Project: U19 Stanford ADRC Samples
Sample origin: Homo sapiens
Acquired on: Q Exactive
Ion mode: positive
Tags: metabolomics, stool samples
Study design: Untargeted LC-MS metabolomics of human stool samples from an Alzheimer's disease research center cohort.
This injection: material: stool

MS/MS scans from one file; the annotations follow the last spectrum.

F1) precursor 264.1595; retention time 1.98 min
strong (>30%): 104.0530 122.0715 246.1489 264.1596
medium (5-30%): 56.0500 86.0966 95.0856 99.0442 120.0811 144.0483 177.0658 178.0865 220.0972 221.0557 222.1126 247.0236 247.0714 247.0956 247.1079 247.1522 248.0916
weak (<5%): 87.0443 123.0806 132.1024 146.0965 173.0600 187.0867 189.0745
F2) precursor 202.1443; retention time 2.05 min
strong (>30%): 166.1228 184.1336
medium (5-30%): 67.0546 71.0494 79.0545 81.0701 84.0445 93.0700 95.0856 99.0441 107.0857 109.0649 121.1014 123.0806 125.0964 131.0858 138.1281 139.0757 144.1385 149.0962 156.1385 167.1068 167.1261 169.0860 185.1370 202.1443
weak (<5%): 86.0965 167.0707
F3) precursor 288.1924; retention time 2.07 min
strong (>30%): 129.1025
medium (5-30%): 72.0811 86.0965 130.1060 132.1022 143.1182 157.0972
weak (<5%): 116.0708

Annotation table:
F1 (264.1595): The ion is C15H22NO3+.
Annotated peaks: 56.0500 C3H6N+ | 86.0966 C5H12N+ | 87.0443 C4H7O2+ | 95.0856 C7H11+ | 99.0442 C5H7O2+ | 120.0811 C8H10N+ | 123.0806 C8H11O+ | 132.1024 C6H14NO2+ | 146.0965 C10H12N+ | 178.0865 C10H12NO2+ | 220.0972 C12H14NO3+ | 222.1126 C12H16NO3+ | 246.1489 C15H20NO2+ | 264.1596 C15H22NO3+ (precursor)
F2 (202.1443): The ion is C10H20NO3+.
Annotated peaks: 67.0546 C5H7+ | 71.0494 C4H7O+ | 79.0545 C6H7+ | 81.0701 C6H9+ | 84.0445 C4H6NO+ | 86.0965 C5H12N+ | 93.0700 C7H9+ | 95.0856 C7H11+ | 99.0441 C5H7O2+ | 107.0857 C8H11+ | 109.0649 C7H9O+ | 121.1014 C9H13+ | 123.0806 C8H11O+ | 125.0964 C8H13O+ | 131.0858 C10H11+ | 138.1281 C9H16N+ | 139.0757 C8H11O2+ | 144.1385 C8H18NO+ | 149.0962 C10H13O+ | 156.1385 C9H18NO+ | 166.1228 C10H16NO+ | 167.1068 C10H15O2+ | 184.1336 C10H18NO2+ | 202.1443 C10H20NO3+ (precursor)
F3 (288.1924): Likely formula C13H25N3O4 ([M+H]+, ion C13H26N3O4+). Class: Carboxylic acids and derivatives.
Annotated peaks: 72.0811 C4H10N+ | 86.0965 C5H12N+ | 129.1025 C6H13N2O+ | 132.1022 C6H14NO2+ | 143.1182 C7H15N2O+ | 157.0972 C7H13N2O2+
Structure candidates for C13H25N3O4 [M+H]+, most likely first: Gly-Val-Leu, CC(C)CC(NC(=O)C(NC(=O)CN)C(C)C)C(=O)O, p=32% | Gly-Val-Ile, CCC(C)C(NC(=O)C(NC(=O)CN)C(C)C)C(=O)O, p=7% | none of these, p=61%
